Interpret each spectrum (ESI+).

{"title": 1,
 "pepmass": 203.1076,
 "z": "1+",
 "peaks": {"77.039": 0.03, "84.960": 0.06, "92.948": 0.07, "105.070": [0.12, "C8H9+ loss of C5H6O2"], "127.006": 0.07, "127.057": 0.03, "133.102": [0.13, "C10H13+ loss of C3H2O2"], "145.066": [0.10, "C10H9O+ loss of C3H6O"], "146.075": 0.04, "152.978": 0.09, "157.015": 0.05, "159.083": 0.02, "161.096": [1.00, "C11H13O+ loss of C2H2O"], "162.104": 0.07, "167.083": 0.06, "170.074": 0.04, "174.068": 0.07, "175.112": [0.14, "C12H15O+ loss of CO"], "185.095": 0.08, "203.106": [0.12, "C13H15O2+ precursor"]}}
-> The ion is C13H15O2+. (p = 1.00). Eluted at 13.8 min.

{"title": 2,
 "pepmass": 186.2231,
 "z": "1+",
 "peaks": {"54.984": 0.09, "55.054": 0.03, "57.070": [1.00, "C4H9+ loss of C8H19N"], "70.015": 0.02, "71.086": [0.52, "C5H11+ loss of C7H17N"], "85.102": [0.23, "C6H13+ loss of C6H15N"], "88.968": 0.04, "102.126": 0.02, "116.103": 0.04, "121.952": 0.04, "123.940": 0.06, "186.222": [0.23, "C12H28N+ precursor"]}}
-> The ion is C12H28N+. Class: Organonitrogen compounds. (p = 1.00). Eluted at 14.0 min.

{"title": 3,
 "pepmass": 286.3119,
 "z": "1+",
 "peaks": {"57.033": 0.01, "57.068": 0.03, "62.060": [0.09, "C2H8NO+"], "71.082": 0.01, "83.083": 0.01, "114.126": 0.01, "143.122": 0.01, "173.070": 0.01, "191.174": 0.02, "212.237": [0.11, "C14H30N+ loss of C4H10O"], "230.249": [0.47, "C14H32NO+ loss of C4H8"], "286.312": [1.00, "C18H40NO+ precursor"]}}
-> Likely formula C18H39NO ([M+H]+, ion C18H40NO+). (p = 0.93). Eluted at 14.3 min.

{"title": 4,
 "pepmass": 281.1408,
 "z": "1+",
 "peaks": {"57.033": [0.12, "C3H5O+"], "69.034": [0.55, "C4H5O+"], "69.071": [0.08, "C5H9+"], "69.088": 0.09, "81.034": [0.19, "C5H5O+"], "83.049": [0.25, "C5H7O+ loss of C10H14O4"], "85.032": 0.10, "85.063": 0.06, "91.035": 0.05, "105.073": 0.06, "107.087": [0.60, "C8H11+ loss of C7H10O5"], "111.045": [0.19, "C6H7O2+ loss of C9H14O3"], "111.069": 0.03, "129.056": 0.05, "135.081": [1.00, "C9H11O+ loss of C6H10O4"], "141.032": 0.19, "147.065": [0.05, "C6H11O4+ loss of C9H10O"], "174.967": 0.05, "175.145": 0.05, "213.007": 0.05, "225.021": 0.04, "230.912": 0.06, "230.961": 0.08, "230.996": 0.05, "231.917": 0.04, "258.851": 0.02, "263.164": 0.07}}
-> The ion is C15H21O5+. (p = 1.00). Eluted at 14.4 min.
Ranked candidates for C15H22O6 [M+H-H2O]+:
- Cc1ccc(C2OC(CO)C(O)C(C(O)CO)O2)cc1C, p=18%
- Cc1ccc(C2OCC(O)C(C(O)C(O)CO)O2)cc1C, p=8%
- not listed, p=74%

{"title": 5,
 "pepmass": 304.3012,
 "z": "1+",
 "peaks": {"57.071": 0.01, "58.066": [0.09, "C3H8N+"], "91.055": [0.22, "C7H7+"], "113.097": 0.01, "197.893": 0.01, "199.166": 0.01, "212.237": [0.33, "C14H30N+ loss of C7H8"], "221.153": 0.01, "223.942": 0.01, "256.140": 0.02, "290.165": 0.01, "304.302": [1.00, "C21H38N+ precursor"]}}
-> [M]+ of C21H38N: Benzododecinium, CCCCCCCCCCCC[N+](C)(C)Cc1ccccc1, or an isomer much like it. Class: Benzene and substituted derivatives. (p = 0.94). Eluted at 14.4 min.
Ranked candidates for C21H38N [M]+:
- Benzododecinium, CCCCCCCCCCCC[N+](C)(C)Cc1ccccc1, p=94%
- not listed, p=6%

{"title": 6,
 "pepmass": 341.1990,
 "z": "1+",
 "peaks": {"55.020": 0.04, "55.054": [0.08, "C4H7+"], "57.069": 0.04, "64.006": 0.03, "71.049": [0.26, "C4H7O+"], "83.050": [0.22, "C5H7O+"], "97.064": 0.03, "101.060": [0.23, "C5H9O2+"], "107.050": [0.36, "C7H7O+"], "119.071": [0.10, "C5H11O3+"], "121.064": 0.03, "137.080": 0.03, "149.061": [0.49, "C9H9O2+ loss of C9H20O4"], "161.081": [0.05, "C7H13O4+ loss of C11H16O2"], "163.113": [0.31, "C11H15O+ loss of C7H14O5"], "183.984": 0.03, "205.122": 0.03, "261.228": 0.03, "267.125": [1.00, "C14H19O5+ loss of C4H10O"], "274.999": 0.04, "276.938": 0.05, "277.206": 0.03, "285.136": 0.03, "309.163": 0.03, "319.085": 0.03, "323.187": [0.16, "C18H27O5+ loss of H2O"], "335.111": 0.03, "341.196": [0.04, "C18H29O6+ precursor"]}}
-> Likely formula C18H28O6 ([M+H]+, ion C18H29O6+). Class: Benzene and substituted derivatives. (p = 0.98). Eluted at 14.4 min.
Ranked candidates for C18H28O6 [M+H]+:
- CC(C)(C)c1cc(CCC(=O)OCC(CO)(CO)CO)ccc1O (in silico), p=21%
- not listed, p=79%

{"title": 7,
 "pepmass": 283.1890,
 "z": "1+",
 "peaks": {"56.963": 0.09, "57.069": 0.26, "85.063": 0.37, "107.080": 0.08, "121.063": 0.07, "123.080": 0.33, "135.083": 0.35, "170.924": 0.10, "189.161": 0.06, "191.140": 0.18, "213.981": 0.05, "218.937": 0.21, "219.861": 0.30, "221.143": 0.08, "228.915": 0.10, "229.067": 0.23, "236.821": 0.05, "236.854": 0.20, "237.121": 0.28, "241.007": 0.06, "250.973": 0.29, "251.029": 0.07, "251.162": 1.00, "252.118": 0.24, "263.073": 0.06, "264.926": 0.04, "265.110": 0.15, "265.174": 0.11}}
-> Unassigned. Eluted at 14.5 min.

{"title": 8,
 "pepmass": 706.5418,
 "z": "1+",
 "peaks": {"184.076": [0.03, "C12H10NO+"], "339.193": [0.03, "C15H32O6P+"], "437.203": 0.01, "571.630": 0.02, "639.962": 0.01, "651.138": 0.01, "668.886": 0.04, "674.010": 0.01, "674.698": 0.01, "674.744": 0.02, "685.969": 0.04, "686.034": 0.01, "695.626": 0.01, "697.256": 0.01, "700.662": 0.02, "703.722": 0.05, "703.789": 0.01, "704.121": 0.02, "706.541": [1.00, "C38H77NO8P+ precursor"]}}
-> Level 3: PC 30:0 | C38H76NO8P | [M+H]+. Eluted at 14.5 min.

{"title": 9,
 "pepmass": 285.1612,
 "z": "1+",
 "peaks": {"69.032": 0.03, "92.047": 0.03, "134.047": 0.03, "146.863": 0.02, "156.017": 0.03, "183.092": [0.49, "C12H11N2+ loss of C5H10O2"], "210.082": 0.10, "211.088": [1.00, "C13H11N2O+ loss of C4H10O"], "213.165": 0.03, "223.201": 0.02, "242.103": 0.02, "243.110": 0.03, "253.135": [0.14, "C16H17N2O+ loss of CH4O"]}}
-> Likely formula C17H20N2O2 ([M+H]+, ion C17H21N2O2+). (p = 0.95). Eluted at 14.5 min.

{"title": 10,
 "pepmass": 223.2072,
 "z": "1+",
 "peaks": {"55.055": [0.14, "C4H7+ loss of C11H20O"], "57.069": 0.24, "59.049": [0.30, "C3H7O+ loss of C12H20"], "69.068": 0.30, "71.087": [0.31, "C5H11+ loss of C10H16O"], "73.065": [0.72, "C4H9O+ loss of C11H18"], "79.054": [0.09, "C6H7+ loss of C9H20O"], "83.085": [0.11, "C6H11+ loss of C9H16O"], "87.080": [0.18, "C5H11O+ loss of C10H16"], "88.952": 0.07, "95.085": 0.15, "97.103": 0.07, "107.084": 0.39, "109.104": 0.13, "115.108": 0.10, "120.091": 0.18, "121.102": [0.67, "C9H13+ loss of C6H14O"], "123.079": 0.14, "135.117": [0.89, "C10H15+ loss of C5H12O"], "139.111": [1.00, "C9H15O+ loss of C6H12"], "149.132": 0.33, "152.063": 0.10, "163.147": 0.18, "164.930": 0.13, "167.142": 0.07, "190.942": 0.11, "191.179": 0.26, "223.206": [0.32, "C15H27O+ precursor"]}}
-> The ion is C15H27O+. Class: Prenol lipids. (p = 1.00). Eluted at 14.7 min.
Ranked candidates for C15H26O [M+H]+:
- nerolidol, C=CC(C)(O)CCC=C(C)CCC=C(C)C, p=36%
- Bisabolol, CC(C)=CCCC(C)(O)C1CC=C(C)CC1, p=31%
- not listed, p=33%

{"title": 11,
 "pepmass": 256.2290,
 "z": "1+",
 "peaks": {"55.054": [0.08, "C4H7+"], "67.055": [0.12, "C5H7+ loss of C10H23NO2"], "69.070": [0.17, "C5H9+ loss of C10H21NO2"], "71.050": [0.11, "C4H7O+ loss of C11H23NO"], "81.071": [0.60, "C6H9+ loss of C9H21NO2"], "93.069": [0.17, "C7H9+ loss of C8H21NO2"], "95.087": [1.00, "C7H11+ loss of C8H19NO2"], "97.101": [0.10, "C7H13+ loss of C8H17NO2"], "109.101": [0.47, "C8H13+ loss of C7H17NO2"], "111.083": 0.06, "111.117": [0.33, "C8H15+ loss of C7H15NO2"], "116.932": 0.10, "119.068": 0.06, "119.085": [0.24, "C9H11+ loss of C6H19NO2"], "121.104": 0.16, "123.076": 0.06, "123.117": [0.08, "C9H15+ loss of C6H15NO2"], "125.135": 0.16, "133.104": 0.09, "137.134": [0.06, "C10H17+ loss of C5H13NO2"], "147.116": 0.12, "149.098": 0.09, "175.150": 0.06, "196.205": 0.14, "197.904": 0.06, "203.181": [0.32, "C15H23+ loss of 2 H2O + NH3"], "239.205": 0.06, "240.095": 0.07}}
-> The ion is C15H30NO2+. (p = 1.00). Eluted at 14.7 min.

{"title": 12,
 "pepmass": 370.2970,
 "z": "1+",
 "peaks": {"57.070": [0.11, "C4H9+"], "60.081": [0.32, "C3H10N+"], "79.053": 0.04, "85.029": [0.92, "C4H5O2+"], "109.104": 0.04, "110.058": 0.05, "111.114": 0.06, "157.051": [0.05, "C7H9O4+"], "162.951": 0.05, "166.091": 0.06, "181.105": 0.10, "189.090": 0.09, "191.181": [0.16, "C14H23+ loss of C7H17NO4"], "208.165": 0.04, "209.193": 0.04, "211.989": 0.04, "213.164": 0.04, "220.133": 0.04, "247.163": 0.05, "254.121": 0.04, "264.910": 0.04, "289.003": 0.08, "293.177": 0.05, "307.058": 0.07, "311.219": 0.14, "317.208": 0.08, "334.233": 0.04, "370.299": [1.00, "C21H40NO4+ precursor"]}}
-> The ion is C21H40NO4+. (p = 1.00). Eluted at 14.8 min.

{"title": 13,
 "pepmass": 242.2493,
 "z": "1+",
 "peaks": {"56.048": 0.18, "69.071": [0.06, "C5H9+ loss of C10H23NO"], "71.084": 0.06, "74.060": [0.09, "C3H8NO+ loss of C12H24"], "84.959": 0.03, "88.076": [1.00, "C4H10NO+ loss of C11H22"], "92.059": 0.02, "96.998": 0.05, "97.066": [0.05, "C6H9O+ loss of C9H23N"], "98.104": 0.08, "128.122": 0.04, "137.895": 0.03, "165.088": 0.03, "178.885": 0.09, "178.969": 0.02, "186.951": 0.11, "190.946": 0.09, "191.943": 0.04, "192.937": 0.06, "197.081": 0.07, "198.990": 0.06, "207.169": 0.03, "209.912": 0.10, "209.949": 0.12, "210.188": 0.05, "224.948": 0.07, "238.978": 0.02, "242.250": [0.19, "C15H32NO+ precursor"]}}
-> Likely formula C15H31NO ([M+H]+, ion C15H32NO+). (p = 0.94). Eluted at 14.9 min.
Ranked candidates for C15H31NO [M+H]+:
- 4-undecylmorpholine, CCCCCCCCCCCN1CCOCC1, p=17%
- octapinol, CCCC(CCC)CC1CCN(CCO)CC1, p=4%
- not listed, p=79%

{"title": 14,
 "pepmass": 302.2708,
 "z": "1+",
 "peaks": {"57.068": 0.04, "69.069": 0.02, "70.064": 0.02, "71.086": [0.03, "C5H11+"], "85.100": 0.03, "88.076": [0.24, "C4H10NO+"], "102.090": 0.04, "106.086": 0.02, "134.082": [0.12, "C5H12NO3+ loss of C12H24"], "256.265": [0.77, "C16H34NO+ loss of CH2O2"], "257.269": 0.02, "258.240": 0.02, "284.260": [0.04, "C17H34NO2+ loss of H2O"], "284.295": 0.03, "302.270": [1.00, "C17H36NO3+ precursor"]}}
-> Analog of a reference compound (CCCCCCCCCCCCNC(CO)C(=O)O); mass difference +28.0313, +C2H4. So [M+H]+ of C17H35NO3. Reads as C2H4 more (chain two carbons longer, or two methyls). The link is tentative. Eluted at 15.0 min.

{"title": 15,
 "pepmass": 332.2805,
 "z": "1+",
 "peaks": {"57.031": 0.05, "57.071": [0.17, "C4H9+"], "58.066": 0.07, "59.049": [0.10, "C3H7O+"], "69.070": [0.11, "C5H9+"], "73.028": [0.07, "C3H5O2+"], "93.070": [0.19, "C7H9+"], "95.051": 0.06, "95.087": [0.39, "C7H11+"], "97.065": [0.10, "C6H9O+"], "97.103": 0.10, "107.087": [0.11, "C8H11+"], "109.102": [0.20, "C8H13+"], "111.081": [0.06, "C7H11O+"], "119.086": [1.00, "C9H11+"], "121.102": [0.28, "C9H13+"], "125.095": 0.11, "135.117": [0.44, "C10H15+ loss of C8H23NO4"], "153.127": [0.16, "C10H17O+ loss of C8H21NO3"], "191.181": 0.18, "209.195": 0.12, "212.238": [0.24, "C14H30N+ loss of C4H8O4"], "214.253": [0.15, "C14H32N+ loss of C4H6O4"], "223.064": 0.07, "251.201": [0.07, "C16H27O2+ loss of C2H11NO2"], "256.996": 0.05, "292.024": 0.06, "300.747": 0.09}}
-> The ion is C18H38NO4+. (p = 0.98). Eluted at 15.1 min.

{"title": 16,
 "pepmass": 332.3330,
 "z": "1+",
 "peaks": {"57.068": 0.04, "58.065": [0.09, "C3H8N+"], "59.049": 0.03, "71.085": 0.05, "81.032": 0.04, "86.104": 0.04, "95.089": 0.03, "107.084": 0.04, "109.102": [0.08, "C8H13+"], "119.087": [1.00, "C9H11+"], "121.104": 0.05, "135.117": [0.13, "C10H15+ loss of C13H27N"], "147.116": 0.03, "149.135": 0.05, "151.150": 0.03, "153.127": 0.07, "175.068": 0.02, "191.180": [0.05, "C14H23+ loss of C9H19N"], "212.238": [0.08, "C14H30N+ loss of C9H12"], "223.063": 0.04, "239.236": 0.02, "253.215": 0.03, "257.000": 0.10, "268.877": 0.03, "281.054": 0.04, "285.136": 0.02, "301.021": 0.03, "332.334": [0.58, "C23H42N+ precursor"]}}
-> Likely formula C23H42N ([M]+, ion C23H42N+). (p = 0.93). Eluted at 15.1 min.
Ranked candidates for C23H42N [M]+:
- dodecyl-[(4-ethylphenyl)methyl]-dimethylazanium, CCCCCCCCCCCC[N+](C)(C)Cc1ccc(CC)cc1, p=48%
- not listed, p=52%

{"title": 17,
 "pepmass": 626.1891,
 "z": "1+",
 "peaks": {"88.112": 0.03, "88.978": 0.07, "115.062": 0.04, "129.065": 0.03, "135.045": [0.04, "C8H7O2+"], "149.029": 0.09, "163.040": [0.48, "C9H7O3+"], "165.054": 0.04, "193.049": 0.05, "204.772": 0.07, "207.025": 0.04, "207.067": [1.00, "C11H11O4+"], "210.080": 0.04, "237.077": [0.61, "C12H13O5+"], "385.088": [0.14, "C12H19NO13+•"], "399.107": [0.60, "C21H19O8+"], "403.923": 0.03, "429.121": [0.51, "C22H21O9+ loss of C9H11NO4"], "468.201": 0.03, "512.945": 0.07, "552.501": 0.06, "558.995": 0.04, "561.795": 0.04, "577.136": [0.30, "C30H25O12+ loss of CH7NO"], "579.318": 0.05, "581.085": 0.07, "591.153": [0.40, "C31H27O12+ loss of H2O + NH3"], "608.065": 0.04}}
-> Likely formula C31H28O13 ([M+NH4]+, ion C31H32NO13+). (p = 0.91). Eluted at 15.5 min.
Ranked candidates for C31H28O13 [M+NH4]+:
- COC(=O)c1ccc(C(=O)OCCOC(=O)c2ccc(C(=O)OCCOC(=O)c3ccc(C(=O)OCCO)cc3)cc2)cc1 (in silico), p=15%
- not listed, p=85%

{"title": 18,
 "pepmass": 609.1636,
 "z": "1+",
 "peaks": {"57.071": [0.08, "C4H9+"], "67.016": 0.10, "133.087": [0.08, "C6H13O3+"], "147.100": 0.12, "149.026": 0.07, "161.117": 0.07, "163.039": [0.65, "C9H7O3+"], "164.044": 0.07, "193.051": [0.15, "C10H9O4+"], "207.067": [1.00, "C11H11O4+"], "212.904": 0.05, "225.072": 0.07, "237.077": [0.77, "C12H13O5+"], "276.929": 0.06, "283.014": 0.05, "341.067": [0.22, "C18H13O7+"], "380.280": 0.06, "385.091": [0.08, "C20H17O8+"], "399.110": [0.39, "C21H19O8+"], "400.112": 0.08, "408.263": 0.12, "429.120": [0.58, "C22H21O9+ loss of C9H8O4"], "430.126": 0.06, "493.148": [0.07, "C27H25O9+ loss of C4H4O4"], "547.128": [0.11, "C29H23O11+ loss of C2H6O2"], "577.135": [0.24, "C30H25O12+ loss of CH4O"], "591.149": [0.39, "C31H27O12+ loss of H2O"], "600.971": 0.05}}
-> Likely formula C31H28O13 ([M+H]+, ion C31H29O13+). (p = 0.93). Eluted at 15.5 min.

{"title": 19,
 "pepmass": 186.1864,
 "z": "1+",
 "peaks": {"57.070": [1.00, "C4H9+ loss of C7H15NO"], "58.072": 0.03, "69.070": [0.05, "C5H9+ loss of C6H15NO"], "71.086": [0.16, "C5H11+ loss of C6H13NO"], "85.102": [0.14, "C6H13+ loss of C5H11NO"], "85.887": 0.02, "102.094": 0.07, "106.953": 0.07, "124.964": 0.11, "154.974": 0.04, "186.186": [0.46, "C11H24NO+ precursor"]}}
-> The ion is C11H24NO+. (p = 1.00). Eluted at 15.5 min.

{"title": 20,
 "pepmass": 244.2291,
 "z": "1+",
 "peaks": {"57.069": 0.21, "62.061": [1.00, "C2H8NO+ loss of C12H22O"], "70.999": 0.19, "123.118": [0.26, "C9H15+ loss of C5H15NO2"], "139.988": 0.06, "149.130": 0.10, "162.907": 0.09, "180.877": 0.14, "181.991": 0.10, "197.904": 0.08, "225.966": 0.06, "226.221": 0.18, "227.199": 0.11}}
-> [M+H]+ of NAE 12:0, C14H29NO2 (rule-based lipid annotation). The spectrum gives chain length, not branching or attachment site. Eluted at 15.8 min.

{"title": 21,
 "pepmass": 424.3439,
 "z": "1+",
 "peaks": {"57.069": [0.06, "C4H9+"], "60.081": [0.35, "C3H10N+"], "69.070": [0.06, "C5H9+"], "81.068": 0.11, "83.086": [0.07, "C6H11+"], "85.029": [1.00, "C4H5O2+"], "85.101": [0.05, "C6H13+"], "86.032": 0.14, "87.098": 0.07, "98.984": 0.08, "144.105": 0.05, "147.116": 0.05, "155.003": 0.05, "163.015": 0.06, "179.147": 0.10, "186.223": [0.18, "C12H28N+"], "195.004": 0.07, "200.201": [0.06, "C12H26NO+"], "214.255": 0.06, "239.150": 0.06, "253.151": 0.06, "262.042": 0.07, "269.307": 0.06, "355.878": 0.07, "369.202": 0.07, "392.266": 0.04, "393.016": 0.06, "424.341": [0.95, "C25H46NO4+ precursor"]}}
-> The ion is C25H46NO4+. Class: Fatty Acyls. (p = 0.99). Eluted at 15.8 min.

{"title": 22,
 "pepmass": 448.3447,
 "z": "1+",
 "peaks": {"57.070": [0.25, "C4H9+"], "60.081": [0.20, "C3H10N+"], "71.085": [0.13, "C5H11+"], "72.044": [0.07, "C3H6NO+"], "72.088": 0.09, "79.053": 0.06, "81.072": 0.08, "85.029": [0.48, "C4H5O2+"], "85.102": [0.18, "C6H13+"], "97.099": 0.05, "99.116": 0.06, "107.085": 0.07, "109.102": [0.12, "C8H13+"], "135.082": 0.04, "137.132": 0.06, "143.048": 0.06, "143.088": 0.05, "144.106": 0.08, "149.021": 0.04, "157.053": 0.04, "183.157": 0.05, "187.150": [0.04, "C14H19+"], "210.157": 0.04, "289.221": 0.04, "295.193": 0.04, "352.131": 0.05, "412.292": 0.05, "448.343": [1.00, "C27H46NO4+ precursor"]}}
-> The ion is C27H46NO4+. (p = 0.99). Eluted at 15.8 min.

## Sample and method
Species: Mus musculus
Instrument: 6545 Q-TOF LC/MS
Treatment: ARDS, LPS
Material: bronchoalveolar lavage fluid
Latitude and longitude as deposited: 40.00 N, 83.02 W
Extract: chloroform-methanol-water (1:3:1)
Health: ARDS
Study: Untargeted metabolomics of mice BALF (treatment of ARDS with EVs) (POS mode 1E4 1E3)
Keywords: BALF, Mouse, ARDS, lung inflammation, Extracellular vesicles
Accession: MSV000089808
